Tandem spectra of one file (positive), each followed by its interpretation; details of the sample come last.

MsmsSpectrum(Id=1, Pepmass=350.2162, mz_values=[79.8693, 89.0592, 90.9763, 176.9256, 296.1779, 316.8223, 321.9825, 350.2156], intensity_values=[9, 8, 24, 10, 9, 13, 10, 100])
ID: Unknown. RT = 657 s CE 35.

MsmsSpectrum(Id=2, ChargeState="1+", Pepmass=131.1286, mz_values=[60.0553, 63.0320, 72.0804, 86.0595, 97.0755, 114.1021, 131.1287], intensity_values=[26, 5, 100, 8, 8, 12, 9], label=["", "", "C4H10N+ (*CCCCN)", "", "", "C5H12N3+ (loss of NH3)", "C5H15N4+ (precursor)"])
ID: C5H14N4, seen as [M+H]+; assigned to Agmatine, N=C(N)NCCCCN. RT = 658 s CE 35.
Possible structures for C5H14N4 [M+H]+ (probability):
Agmatine, N=C(N)NCCCCN 94%
something else 6%

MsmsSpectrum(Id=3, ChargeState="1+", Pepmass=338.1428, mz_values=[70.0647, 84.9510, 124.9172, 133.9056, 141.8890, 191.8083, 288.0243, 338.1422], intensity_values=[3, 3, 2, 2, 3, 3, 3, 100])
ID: No confident match or formula. RT = 659 s CE 35.

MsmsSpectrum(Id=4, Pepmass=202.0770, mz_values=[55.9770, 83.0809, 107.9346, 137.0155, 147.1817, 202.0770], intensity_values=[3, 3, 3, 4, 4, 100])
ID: Unknown. RT = 661 s CE 35.

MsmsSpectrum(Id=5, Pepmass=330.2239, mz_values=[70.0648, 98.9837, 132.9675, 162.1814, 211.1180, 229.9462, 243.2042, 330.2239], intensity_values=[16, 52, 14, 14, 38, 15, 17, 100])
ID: Unknown. RT = 664 s CE 35.

MsmsSpectrum(Id=6, ChargeState="1+", Pepmass=155.0922, mz_values=[56.0491, 73.0758, 83.0599, 93.0442, 110.0707, 110.8876, 134.8733], intensity_values=[7, 5, 12, 13, 100, 5, 5], label=["C3H6N+ (loss of C3H5N3O)", "C3H9N2+ (loss of C3H2N2O)", "C4H7N2+ (loss of C2H4N2O)", "C5H5N2+ (loss of CH6N2O)", "C5H8N3+ (loss of CH3NO)", "", ""])
ID: C6H11N4O+; most likely C6H10N4O as [M+H]+. No structure assigned. Likely class: Carboxylic acids and derivatives. RT = 670 s CE 35.
Possible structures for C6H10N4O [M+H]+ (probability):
2-amino-3-(1H-imidazol-5-yl)propanimidic acid, N=C(O)C(N)Cc1cnc[nH]1 45%
something else 55%

MsmsSpectrum(Id=7, ChargeState="1+", Pepmass=259.1869, mz_values=[70.0647, 72.0803, 97.0753, 101.0703, 114.0656, 114.1019, 128.1173, 129.1015, 154.0967, 171.1231, 185.1387, 224.1495, 242.1599, 259.1865], intensity_values=[5, 43, 4, 20, 5, 53, 7, 15, 7, 17, 7, 7, 15, 100], label=["C4H8N+", "C4H10N+", "C5H9N2+", "C4H9N2O+", "C4H8N3O+", "C5H12N3+", "C6H14N3+", "C6H13N2O+", "C7H12N3O+", "C7H15N4O+ (loss of C3H8N2O)", "C8H17N4O+ (loss of C2H6N2O)", "C10H18N5O+ (loss of H2O + NH3)", "C10H20N5O2+ (loss of NH3)", "C10H23N6O2+ (precursor)"])
ID: C10H23N6O2+; most likely C10H22N6O2 as [M+H]+. No structure assigned. RT = 671 s CE 35.
Possible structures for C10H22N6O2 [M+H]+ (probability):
CC(N)C(=O)NCC(=O)NCCCCN=C(N)N (in silico) 19%
something else 81%

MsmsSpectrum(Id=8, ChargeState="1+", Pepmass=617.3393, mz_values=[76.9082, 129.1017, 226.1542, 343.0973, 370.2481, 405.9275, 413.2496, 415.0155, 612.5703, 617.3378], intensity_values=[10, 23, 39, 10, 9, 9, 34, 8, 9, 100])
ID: No confident match or formula. RT = 676 s CE 35.

MsmsSpectrum(Id=9, ChargeState="1+", Pepmass=169.1080, mz_values=[63.0084, 65.0302, 67.0132, 95.0599, 112.0864, 122.0708, 169.1078], intensity_values=[9, 7, 8, 100, 46, 25, 24], label=["", "", "", "C5H7N2+ (loss of C2H6N2O)", "C5H10N3+ (loss of C2H3NO)", "C6H8N3+ (loss of CH5NO)", "C7H13N4O+ (precursor)"])
ID: C7H13N4O+; most likely C7H12N4O as [M+H]+. No structure assigned. RT = 681 s CE 35.
Possible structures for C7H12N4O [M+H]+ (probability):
2-amino-N-[2-(1H-imidazol-5-yl)ethyl]acetamide, NCC(=O)NCCc1cnc[nH]1 46%
something else 54%

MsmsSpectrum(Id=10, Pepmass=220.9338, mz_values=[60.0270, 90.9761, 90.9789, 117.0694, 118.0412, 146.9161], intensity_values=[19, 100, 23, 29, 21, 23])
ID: Unknown. RT = 682 s CE 35.

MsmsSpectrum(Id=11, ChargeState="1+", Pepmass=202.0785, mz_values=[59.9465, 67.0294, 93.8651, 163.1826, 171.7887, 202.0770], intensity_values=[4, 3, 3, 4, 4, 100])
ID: No annotation. RT = 694 s CE 35.

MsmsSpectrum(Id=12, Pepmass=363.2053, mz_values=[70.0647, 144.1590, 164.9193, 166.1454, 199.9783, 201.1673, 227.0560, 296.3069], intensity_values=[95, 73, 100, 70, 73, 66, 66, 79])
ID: Unknown. RT = 696 s CE 35.

MsmsSpectrum(Id=13, ChargeState="1+", Pepmass=200.2367, mz_values=[58.0648, 65.0654, 86.0960, 150.9193, 154.9060, 155.0595], intensity_values=[57, 12, 100, 14, 13, 12], label=["C3H8N+", "", "C5H12N+", "", "", ""])
ID: The ion is C13H30N+. RT = 708 s CE 35.
Possible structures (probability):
1-Aminotridecane, CCCCCCCCCCCCCN as [M+H]+ 8%
Tributylmethylammonium, CCCC[N+](C)(CCCC)CCCC as [M]+ 4%
11-methyldodecan-1-amine, CC(C)CCCCCCCCCCN as [M+H]+ 4%
something else 84%

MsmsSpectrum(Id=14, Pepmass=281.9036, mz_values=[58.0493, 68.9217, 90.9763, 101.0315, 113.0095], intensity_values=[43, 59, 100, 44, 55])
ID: Unknown. RT = 716 s CE 35.

MsmsSpectrum(Id=15, ChargeState="1+", Pepmass=174.1344, mz_values=[60.0553, 70.0647, 97.0756, 98.0595, 112.0864, 114.1020, 115.0861, 140.0813, 157.1078, 174.1343], intensity_values=[17, 100, 8, 20, 12, 7, 17, 3, 17, 23], label=["", "C4H8N+", "C5H9N2+ (loss of CH7N3O)", "", "C5H10N3+ (loss of CH6N2O)", "C5H12N3+ (loss of CH4N2O)", "C5H11N2O+ (loss of CH5N3)", "", "C6H13N4O+ (loss of NH3)", "C6H16N5O+ (precursor)"])
ID: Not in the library, but it fragments like Arginine (N=C(N)NCCCC(N)C(=O)O) offset by -0.9840 = +HN -O. Formula C6H15N5O, [M+H]+. Probably O replaced by NH (such as acid to amide); the site is not known. The scaffold is a hypothesis. RT = 716 s CE 35.

MsmsSpectrum(Id=16, ChargeState="1+", Pepmass=186.2211, mz_values=[57.0697, 71.0853, 84.9593, 125.1257, 186.2210], intensity_values=[68, 81, 68, 56, 100], label=["C4H9+", "C5H11+", "", "", "C12H28N+ (precursor)"])
ID: The ion is C12H28N+. RT = 725 s CE 35.

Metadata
Organism: Homo sapiens
MS platform: Obitrap ID-X Tribrid
Study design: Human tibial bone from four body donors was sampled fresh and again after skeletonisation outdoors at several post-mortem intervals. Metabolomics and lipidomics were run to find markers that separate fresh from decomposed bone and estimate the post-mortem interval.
Decomposition stage: Skeletonised
Clinical group: deceased body donor
Time: 834 days post-mortem
Method: HILIC, positive ESI, metabolomics
Material: tibial bone
Dataset: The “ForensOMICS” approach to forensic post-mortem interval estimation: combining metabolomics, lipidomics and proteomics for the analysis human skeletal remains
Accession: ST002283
